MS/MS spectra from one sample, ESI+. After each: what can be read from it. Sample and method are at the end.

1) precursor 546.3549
{"data": [[60.081, 2], [86.096, 7, "C5H12N+"], [104.107, 90, "C5H14NO+"], [105.110, 3], [184.073, 78, "C5H15NO4P+"], [185.076, 2], [487.279, 9, "C25H44O7P+ loss of C3H9N"], [528.343, 11, "C28H51NO6P+ loss of H2O"], [529.349, 2], [546.354, 100, "C28H53NO7P+ (precursor)"]]}
Annotation: C28H53NO7P+; most likely C28H52NO7P as [M+H]+. No structure assigned. Likely class: Glycerophospholipids. Estimated probability 0.97. Observed at 666 s.

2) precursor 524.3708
{"data": [[60.081, 2], [86.096, 6, "C5H12N+"], [104.107, 84, "C5H14NO+"], [105.110, 3], [184.073, 82, "C5H15NO4P+"], [185.076, 2], [506.359, 15, "C26H53NO6P+ loss of H2O"], [507.361, 3], [524.371, 100, "C26H55NO7P+ (precursor)"]]}
Annotation: LPC 18:0, C26H54NO7P, [M+H]+; lysophosphatidylcholine by its class-specific fragments. The spectrum gives chain length, not branching or attachment site. Observed at 652 s.

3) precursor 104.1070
{"data": [[44.049, 8, "C2H6N+ loss of C3H8O"], [45.034, 68, "C2H5O+ loss of C3H9N"], [45.058, 33], [56.049, 6], [58.065, 35, "C3H8N+ dimethyliminium"], [59.074, 14], [60.081, 100, "C3H10N+ protonated trimethylamine"], [104.107, 69, "C5H14NO+ (precursor)"]]}
Annotation: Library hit: Choline; C5H14NO; [M]+; C[N+](C)(C)CCO. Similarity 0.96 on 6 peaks. Observed at 689 s.

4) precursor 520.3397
{"data": [[86.097, 5, "C5H12N+"], [104.106, 19, "C5H14NO+"], [184.073, 100, "C5H15NO4P+"], [461.202, 3], [502.326, 6, "C26H49NO6P+ loss of H2O"], [520.338, 24, "C26H51NO7P+ (precursor)"]]}
Annotation: Level 3: LPC 18:2 | C26H50NO7P | [M+H]+. Observed at 640 s.

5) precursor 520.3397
{"data": [[40.960, 2], [69.070, 2], [86.097, 9, "C5H12N+"], [104.107, 32, "C5H14NO+"], [105.110, 2], [125.000, 3], [184.073, 100, "C5H15NO4P+"], [461.202, 4], [502.324, 7], [520.339, 43, "C26H51NO7P+ (precursor)"]]}
Annotation: [M+H]+ of LPC 18:2, C26H50NO7P (rule-based lipid annotation). Observed at 642 s.

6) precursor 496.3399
{"data": [[45.034, 2], [86.096, 5, "C5H12N+"], [104.107, 28, "C5H14NO+"], [124.999, 3], [184.073, 100, "C5H15NO4P+"], [185.075, 3], [478.329, 4], [496.338, 31, "C24H51NO7P+ (precursor)"]]}
Annotation: lysophosphatidylcholine; LPC 16:0; C24H50NO7P; [M+H]+. Observed at 644 s.

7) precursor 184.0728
{"data": [[45.059, 7], [59.073, 7], [60.081, 21, "C3H10N+"], [71.072, 8], [86.097, 100, "C5H12N+ loss of H3PO4"], [98.984, 21, "H4O4P+ loss of C5H11N"], [104.107, 7, "C5H14NO+ loss of HPO3"], [124.999, 75, "C2H6O4P+ loss of C3H9N"], [166.065, 7], [184.073, 29, "C5H15NO4P+ (precursor)"]]}
Annotation: Composition C5H15NO4P+; not identified further. Possibly formed in the source. Estimated probability 1.00. Observed at 617 s.

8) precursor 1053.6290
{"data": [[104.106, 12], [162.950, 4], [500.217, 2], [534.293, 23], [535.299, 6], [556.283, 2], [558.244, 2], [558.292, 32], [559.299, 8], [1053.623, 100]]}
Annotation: Unassigned. Observed at 685 s.

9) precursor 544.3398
{"data": [[86.097, 7, "C5H12N+"], [104.107, 92, "C5H14NO+"], [105.110, 2], [124.999, 2], [184.073, 86, "C5H15NO4P+"], [185.076, 3], [258.109, 2], [526.328, 12, "C28H49NO6P+ loss of H2O"], [527.331, 2], [544.339, 100, "C28H51NO7P+ (precursor)"]]}
Annotation: LPC 20:4, C28H50NO7P, [M+H]+; lysophosphatidylcholine by its class-specific fragments. Observed at 660 s.

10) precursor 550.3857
{"data": [[86.097, 6, "C5H12N+"], [104.107, 92, "C5H14NO+"], [105.107, 3], [166.063, 2], [184.072, 100, "C9H12O4+•"], [185.076, 4], [284.102, 3], [532.369, 16], [550.385, 97, "C28H57NO7P+ (precursor)"]]}
Annotation: lysophosphatidylcholine; LPC 20:1; C28H56NO7P; [M+H]+. The chain is known only by its carbons and double bonds. Observed at 645 s.

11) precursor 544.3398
{"data": [[86.096, 6, "C5H12N+"], [104.107, 74, "C5H14NO+"], [105.111, 4], [124.999, 11, "C2H6O4P+"], [184.072, 100, "C5H15NO4P+"], [206.887, 3], [258.108, 7, "C8H21NO6P+"], [292.839, 4], [526.328, 26, "C28H49NO6P+ loss of H2O"], [544.340, 91, "C28H51NO7P+ (precursor)"]]}
Annotation: LPC 20:4, C28H50NO7P, [M+H]+; lysophosphatidylcholine by its class-specific fragments. The chain is known only by its carbons and double bonds. Observed at 629 s.

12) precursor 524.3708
{"data": [[44.051, 2], [86.096, 7, "C5H12N+"], [104.107, 87, "C5H14NO+"], [124.998, 4], [133.085, 2], [184.073, 93, "C5H15NO4P+"], [185.072, 3], [341.302, 5, "C21H41O3+"], [506.360, 16, "C26H53NO6P+ loss of H2O"], [524.368, 100, "C26H55NO7P+ (precursor)"]]}
Annotation: Fragments are those of a lysophosphatidylcholine. Mass fits LPC 18:0, C26H54NO7P, as [M+H]+. Observed at 687 s.

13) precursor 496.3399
{"data": [[60.081, 2], [86.097, 6, "C5H12N+"], [104.107, 96, "C5H14NO+"], [105.110, 2], [184.073, 100, "C5H15NO4P+"], [185.076, 2], [478.329, 14, "C24H49NO6P+ loss of H2O"], [479.332, 2], [496.340, 85, "C24H51NO7P+ (precursor)"]]}
Annotation: Level 3: LPC 16:0 | C24H50NO7P | [M+H]+. Observed at 679 s.

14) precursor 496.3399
{"data": [[86.096, 6, "C5H12N+"], [104.107, 97, "C5H14NO+"], [105.110, 2], [184.073, 100, "C5H15NO4P+"], [185.076, 2], [258.109, 2], [313.273, 2], [478.329, 14, "C24H49NO6P+ loss of H2O"], [496.340, 86, "C24H51NO7P+ (precursor)"]]}
Annotation: lysophosphatidylcholine; LPC 16:0; C24H50NO7P; [M+H]+. Observed at 681 s.

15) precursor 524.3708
{"data": [[58.065, 2], [104.107, 42, "C5H14NO+"], [112.892, 3], [137.056, 2], [184.072, 100, "C5H15NO4P+"], [186.076, 8], [187.082, 3], [506.357, 8, "C26H53NO6P+ loss of H2O"], [524.367, 43, "C26H55NO7P+ (precursor)"]]}
Annotation: Lipid: LPC 18:0 (C26H54NO7P, [M+H]+). Observed at 620 s.

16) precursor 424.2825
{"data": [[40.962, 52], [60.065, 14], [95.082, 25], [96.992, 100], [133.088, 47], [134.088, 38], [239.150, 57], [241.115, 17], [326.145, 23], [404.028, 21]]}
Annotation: Not annotated. Observed at 626 s.

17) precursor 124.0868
{"data": [[41.038, 6, "C3H5+ loss of C3H5N3"], [42.035, 100, "C2H4N+ loss of C4H6N2"], [83.060, 76, "C4H7N2+ loss of C2H3N"], [84.054, 3], [124.086, 73, "C6H10N3+ (precursor)"]]}
Annotation: Composition C6H10N3+; not identified further. Estimated probability 0.98. Observed at 650 s.

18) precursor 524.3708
{"data": [[60.081, 2], [86.096, 5, "C5H12N+"], [104.107, 80, "C5H14NO+"], [105.110, 2], [184.073, 83, "C5H15NO4P+"], [185.076, 2], [258.109, 2], [506.359, 14, "C26H53NO6P+ loss of H2O"], [507.363, 2], [524.371, 100, "C26H55NO7P+ (precursor)"]]}
Annotation: LPC 18:0, C26H54NO7P, [M+H]+; lysophosphatidylcholine by its class-specific fragments. Branching and the place of the chain on the backbone are not determined. Observed at 654 s.

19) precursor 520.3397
{"data": [[60.081, 3], [86.097, 6, "C5H12N+"], [104.107, 100, "C5H14NO+"], [105.110, 3], [184.073, 98, "C5H15NO4P+"], [185.076, 2], [502.328, 15, "C26H49NO6P+ loss of H2O"], [503.333, 2], [520.340, 99, "C26H51NO7P+ (precursor)"]]}
Annotation: lysophosphatidylcholine; LPC 18:2; C26H50NO7P; [M+H]+. Observed at 677 s.

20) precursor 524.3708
{"data": [[60.080, 6, "C3H10N+"], [86.097, 6, "C5H12N+"], [104.107, 98, "C5H14NO+"], [105.110, 3], [106.111, 2], [125.000, 4, "C2H6O4P+"], [184.073, 88, "C5H15NO4P+"], [186.074, 3], [506.358, 13, "C26H53NO6P+ loss of H2O"], [524.369, 100, "C26H55NO7P+ (precursor)"]]}
Annotation: lysophosphatidylcholine; LPC 18:0; C26H54NO7P; [M+H]+. Observed at 685 s.

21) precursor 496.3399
{"data": [[60.080, 4], [86.096, 3], [104.107, 32, "C5H14NO+"], [105.110, 3], [184.073, 100, "C5H15NO4P+"], [185.075, 3], [478.328, 6, "C24H49NO6P+ loss of H2O"], [496.337, 34, "C24H51NO7P+ (precursor)"]]}
Annotation: LPC 16:0, C24H50NO7P, [M+H]+; lysophosphatidylcholine by its class-specific fragments. Observed at 647 s.

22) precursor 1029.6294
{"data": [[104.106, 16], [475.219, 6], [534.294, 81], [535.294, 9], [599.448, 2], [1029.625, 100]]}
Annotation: No annotation. Observed at 690 s.

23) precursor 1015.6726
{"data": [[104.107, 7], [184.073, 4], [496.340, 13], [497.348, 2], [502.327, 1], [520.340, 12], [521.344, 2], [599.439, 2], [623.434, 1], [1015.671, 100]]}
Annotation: Unknown. Observed at 680 s.

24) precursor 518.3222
{"data": [[86.096, 7, "C5H12N+"], [104.107, 100, "C5H14NO+"], [105.111, 4], [146.981, 5, "C2H5NaO4P+"], [184.072, 19], [459.248, 52, "C21H41NaO7P+ loss of C3H9N"], [460.251, 7], [500.313, 3], [518.321, 50, "C24H50NNaO7P+ (precursor)"]]}
Annotation: Lipid LPC 16:0 (C24H50NO7P, [M+Na]+), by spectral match. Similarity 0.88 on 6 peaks. Observed at 676 s.

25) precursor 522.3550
{"data": [[60.081, 3], [86.097, 8, "C5H12N+"], [104.107, 95, "C5H14NO+"], [125.000, 3], [184.073, 100, "C5H15NO4P+"], [185.075, 3], [504.343, 13, "C26H51NO6P+ loss of H2O"], [522.355, 90, "C26H53NO7P+ (precursor)"]]}
Annotation: [M+H]+ of LPC 18:1, C26H52NO7P (rule-based lipid annotation). Observed at 648 s.

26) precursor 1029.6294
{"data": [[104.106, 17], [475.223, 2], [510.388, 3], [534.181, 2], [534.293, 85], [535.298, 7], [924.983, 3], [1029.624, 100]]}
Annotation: Unknown. Observed at 691 s.

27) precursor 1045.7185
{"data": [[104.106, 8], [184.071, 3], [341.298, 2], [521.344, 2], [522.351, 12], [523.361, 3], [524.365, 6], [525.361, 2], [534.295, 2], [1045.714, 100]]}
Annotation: No annotation. Observed at 668 s.

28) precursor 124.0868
{"data": [[42.034, 52, "C2H4N+ loss of C4H6N2"], [66.035, 4, "C4H4N+ loss of C2H6N2"], [68.059, 7], [83.060, 81, "C4H7N2+ loss of C2H3N"], [107.060, 8, "C6H7N2+ loss of NH3"], [124.087, 100, "C6H10N3+ (precursor)"]]}
Annotation: Composition C6H10N3+; not identified further. Estimated probability 0.98. Observed at 699 s.

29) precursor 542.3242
{"data": [[79.055, 2], [86.096, 3, "C5H12N+"], [104.107, 100, "C5H14NO+"], [166.059, 4], [184.073, 55, "C5H15NO4P+"], [258.107, 2], [483.247, 3], [524.310, 10, "C28H47NO6P+ loss of H2O"], [542.324, 74, "C28H49NO7P+ (precursor)"]]}
Annotation: C28H48NO7P, seen as [M+H]+: LPC 20:5. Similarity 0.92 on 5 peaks. Observed at 658 s.

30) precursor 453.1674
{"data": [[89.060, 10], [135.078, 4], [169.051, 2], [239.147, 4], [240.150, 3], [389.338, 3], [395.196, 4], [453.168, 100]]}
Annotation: Unknown. Observed at 622 s.

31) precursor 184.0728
{"data": [[45.035, 9], [60.079, 3], [71.074, 8], [86.096, 100, "C5H12N+ loss of H3PO4"], [98.984, 9, "H4O4P+ loss of C5H11N"], [102.088, 5], [124.999, 73, "C2H6O4P+ loss of C3H9N"], [166.061, 3], [184.072, 21, "C5H15NO4P+ (precursor)"]]}
Annotation: Composition C5H15NO4P+; not identified further. Estimated probability 1.00. Observed at 672 s.

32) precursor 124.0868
{"data": [[42.034, 100, "C2H4N+ loss of C4H6N2"], [42.058, 2], [66.034, 7, "C4H4N+ loss of C2H6N2"], [79.055, 3], [83.060, 34, "C4H7N2+ loss of C2H3N"], [107.060, 19, "C6H7N2+ loss of NH3"], [124.086, 92, "C6H10N3+ (precursor)"]]}
Annotation: Composition C6H10N3+; not identified further. Estimated probability 1.00. Observed at 649 s.

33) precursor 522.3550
{"data": [[86.096, 4], [104.107, 100, "C5H14NO+"], [105.110, 2], [184.073, 93, "C5H15NO4P+"], [185.075, 4], [504.342, 17, "C26H51NO6P+ loss of H2O"], [505.347, 3], [522.354, 94, "C26H53NO7P+ (precursor)"]]}
Annotation: Fragments are those of a lysophosphatidylcholine. Mass fits LPC 18:1, C26H52NO7P, as [M+H]+. Observed at 646 s.

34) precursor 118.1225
{"data": [[44.050, 100, "C2H6N+ loss of C4H10O"], [45.034, 36, "C2H5O+ loss of C4H11N"], [58.066, 53, "C3H8N+ loss of C3H8O"], [59.073, 52], [72.081, 65, "C4H10N+ loss of C2H6O"], [74.059, 4], [74.097, 17, "C4H12N+ loss of C2H4O"], [98.097, 4], [100.112, 55, "C6H14N+ loss of H2O"], [118.120, 10]]}
Annotation: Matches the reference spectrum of N,N-Diethylethanolamine. Formula C6H15NO, ion [M+H]+, structure CCN(CC)CCO. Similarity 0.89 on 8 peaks. Observed at 618 s.

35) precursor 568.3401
{"data": [[86.096, 17, "C5H12N+"], [104.107, 78, "C5H14NO+"], [107.086, 2], [184.072, 69, "C5H15NO4P+"], [213.162, 2], [550.329, 19, "C30H49NO6P+ loss of H2O"], [568.337, 100, "C30H51NO7P+ (precursor)"]]}
Annotation: Lipid: LPC 22:6 (C30H50NO7P, [M+H]+). Observed at 633 s.

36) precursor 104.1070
{"data": [[44.051, 13], [45.034, 58, "C2H5O+ loss of C3H9N"], [45.058, 17], [58.064, 11, "C3H8N+ dimethyliminium"], [59.073, 5], [60.081, 100, "C3H10N+ protonated trimethylamine"], [104.106, 22, "C5H14NO+ (precursor)"]]}
Annotation: [M]+ of Choline (C5H14NO); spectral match. C[N+](C)(C)CCO. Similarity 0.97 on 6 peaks. Observed at 687 s.

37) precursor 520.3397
{"data": [[60.081, 3], [86.096, 7, "C5H12N+"], [104.107, 94, "C5H14NO+"], [105.111, 3], [184.073, 95, "C5H15NO4P+"], [185.076, 3], [258.109, 3], [502.329, 15, "C26H49NO6P+ loss of H2O"], [503.332, 2], [520.340, 100, "C26H51NO7P+ (precursor)"]]}
Annotation: Level 3: LPC 18:2 | C26H50NO7P | [M+H]+. Observed at 675 s.

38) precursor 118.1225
{"data": [[44.050, 100, "C2H6N+ loss of C4H10O"], [45.034, 36, "C2H5O+ loss of C4H11N"], [58.065, 68, "C3H8N+ loss of C3H8O"], [59.073, 67], [62.929, 7], [72.080, 43, "C4H10N+ loss of C2H6O"], [74.096, 31, "C4H12N+ loss of C2H4O"], [90.089, 4], [100.112, 24, "C6H14N+ loss of H2O"], [118.123, 24, "C6H16NO+ (precursor)"]]}
Annotation: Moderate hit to N,N-Diethylethanolamine, CCN(CC)CCO; C6H15NO as [M+H]+. The formula is firmer than the structure. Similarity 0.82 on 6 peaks. Observed at 620 s.

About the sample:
Species: Homo sapiens
MS platform: 6545 Q-TOF LC/MS
Dose: 2 uL injection
Title: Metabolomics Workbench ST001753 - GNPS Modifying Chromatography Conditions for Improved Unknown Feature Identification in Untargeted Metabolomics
